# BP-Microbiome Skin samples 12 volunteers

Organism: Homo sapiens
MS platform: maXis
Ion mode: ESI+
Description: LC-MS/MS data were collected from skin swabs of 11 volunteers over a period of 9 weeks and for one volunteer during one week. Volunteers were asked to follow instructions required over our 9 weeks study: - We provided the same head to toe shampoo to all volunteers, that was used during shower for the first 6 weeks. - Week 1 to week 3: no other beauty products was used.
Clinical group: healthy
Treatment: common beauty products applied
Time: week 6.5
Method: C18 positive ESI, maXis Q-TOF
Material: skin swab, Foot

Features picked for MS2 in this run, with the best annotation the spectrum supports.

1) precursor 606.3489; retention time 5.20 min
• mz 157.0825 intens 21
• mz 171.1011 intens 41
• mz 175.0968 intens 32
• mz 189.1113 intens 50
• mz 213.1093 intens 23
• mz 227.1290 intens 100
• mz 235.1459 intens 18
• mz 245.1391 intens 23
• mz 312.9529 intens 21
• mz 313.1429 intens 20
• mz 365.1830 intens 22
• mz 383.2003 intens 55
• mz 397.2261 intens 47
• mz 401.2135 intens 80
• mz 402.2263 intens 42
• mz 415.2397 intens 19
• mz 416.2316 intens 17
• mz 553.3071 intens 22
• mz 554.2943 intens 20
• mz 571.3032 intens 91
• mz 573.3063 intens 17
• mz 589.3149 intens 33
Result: The ion is C29H52NO12+. Class: Glycerolipids.
Assigned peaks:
- 171.1011: C9H15O3+
- 175.0968: C8H15O4+
- 189.1113: C9H17O4+
- 227.1290: C12H19O4+
- 235.1459: C18H19+
- 245.1391: C12H21O5+
- 313.1429: C19H21O4+
- 365.1830: C16H29O9+
- 401.2135: C20H33O8+
- 554.2943: C28H44NO10+

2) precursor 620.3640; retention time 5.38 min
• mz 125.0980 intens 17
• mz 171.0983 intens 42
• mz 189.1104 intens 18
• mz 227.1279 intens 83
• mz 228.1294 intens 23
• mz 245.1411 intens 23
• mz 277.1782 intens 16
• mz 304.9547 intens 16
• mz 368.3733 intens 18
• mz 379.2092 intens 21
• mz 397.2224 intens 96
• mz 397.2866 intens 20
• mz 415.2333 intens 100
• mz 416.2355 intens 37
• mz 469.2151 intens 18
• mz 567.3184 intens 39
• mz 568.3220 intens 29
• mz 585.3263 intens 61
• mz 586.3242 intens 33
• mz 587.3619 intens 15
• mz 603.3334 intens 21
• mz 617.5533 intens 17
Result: The ion is C30H54NO12+.
Assigned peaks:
- 189.1104: C9H17O4+
- 227.1279: C12H19O4+
- 277.1782: C17H25O3+
- 397.2224: C21H33O7+
- 415.2333: C21H35O8+
- 567.3184: C30H47O10+
- 585.3263: C30H49O11+
- 586.3242: C29H48NO11+
- 603.3334: C30H51O12+

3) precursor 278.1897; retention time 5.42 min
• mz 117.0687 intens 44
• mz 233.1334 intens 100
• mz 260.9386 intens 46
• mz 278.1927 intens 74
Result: The ion is C20H24N+.
Assigned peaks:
- 117.0687: C9H9+
- 233.1334: C18H17+
- 278.1927: precursor

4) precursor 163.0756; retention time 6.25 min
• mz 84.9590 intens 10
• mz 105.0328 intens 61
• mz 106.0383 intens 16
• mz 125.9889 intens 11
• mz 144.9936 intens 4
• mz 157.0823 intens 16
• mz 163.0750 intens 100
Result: The ion is C10H11O2+. Possibly formed in the source.
Assigned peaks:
- 105.0328: C7H5O+
- 163.0750: precursor

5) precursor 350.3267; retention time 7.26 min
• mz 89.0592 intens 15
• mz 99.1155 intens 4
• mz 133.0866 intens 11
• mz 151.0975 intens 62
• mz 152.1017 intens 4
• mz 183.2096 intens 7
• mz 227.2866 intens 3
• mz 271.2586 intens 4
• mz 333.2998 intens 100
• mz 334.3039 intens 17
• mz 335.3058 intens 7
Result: Likely formula C19H40O4 ([M+NH4]+, ion C19H44NO4+). Class: Organooxygen compounds.
Candidates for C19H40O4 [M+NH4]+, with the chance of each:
- 2-[2-(2-tridecoxyethoxy)ethoxy]ethanol, CCCCCCCCCCCCCOCCOCCOCCO (50%)
- something else (50%)
Assigned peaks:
- 99.1155: C7H15+
- 151.0975: C6H15O4+
- 183.2096: C13H27+
- 333.2998: C19H41O4+

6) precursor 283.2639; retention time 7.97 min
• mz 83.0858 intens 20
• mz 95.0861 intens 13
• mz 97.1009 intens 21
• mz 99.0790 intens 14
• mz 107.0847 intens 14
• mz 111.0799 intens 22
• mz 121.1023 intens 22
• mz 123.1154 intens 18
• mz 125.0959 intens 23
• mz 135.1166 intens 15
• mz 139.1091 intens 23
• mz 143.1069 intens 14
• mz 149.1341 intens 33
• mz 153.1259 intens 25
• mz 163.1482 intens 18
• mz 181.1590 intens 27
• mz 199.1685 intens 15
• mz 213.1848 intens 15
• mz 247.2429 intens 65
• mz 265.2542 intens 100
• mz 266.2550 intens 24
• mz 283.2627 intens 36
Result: Likely formula C18H34O2 ([M+H]+, ion C18H35O2+).
Assigned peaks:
- 83.0858: C6H11+
- 95.0861: C7H11+
- 97.1009: C7H13+
- 99.0790: C6H11O+
- 107.0847: C8H11+
- 111.0799: C7H11O+
- 121.1023: C9H13+
- 123.1154: C9H15+
- 125.0959: C8H13O+
- 135.1166: C10H15+
- 143.1069: C8H15O2+
- 153.1259: C10H17O+
- 181.1590: C12H21O+
- 199.1685: C12H23O2+
- 213.1848: C13H25O2+
- 247.2429: C18H31+
- 265.2542: C18H33O+
- 283.2627: precursor

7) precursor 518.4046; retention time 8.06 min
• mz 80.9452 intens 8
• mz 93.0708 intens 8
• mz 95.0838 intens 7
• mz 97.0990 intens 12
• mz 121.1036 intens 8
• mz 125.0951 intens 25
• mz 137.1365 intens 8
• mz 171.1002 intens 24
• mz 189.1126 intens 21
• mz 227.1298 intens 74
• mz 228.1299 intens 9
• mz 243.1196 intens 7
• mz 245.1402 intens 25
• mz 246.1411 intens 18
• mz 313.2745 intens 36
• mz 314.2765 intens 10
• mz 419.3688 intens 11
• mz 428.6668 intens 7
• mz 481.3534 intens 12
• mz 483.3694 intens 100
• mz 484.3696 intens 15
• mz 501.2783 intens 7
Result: The ion is C28H56NO7+. Class: Glycerolipids.
Assigned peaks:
- 93.0708: C7H9+
- 125.0951: C8H13O+
- 171.1002: C9H15O3+
- 189.1126: C9H17O4+
- 313.2745: C19H37O3+
- 419.3688: C24H51O5+
- 483.3694: C28H51O6+
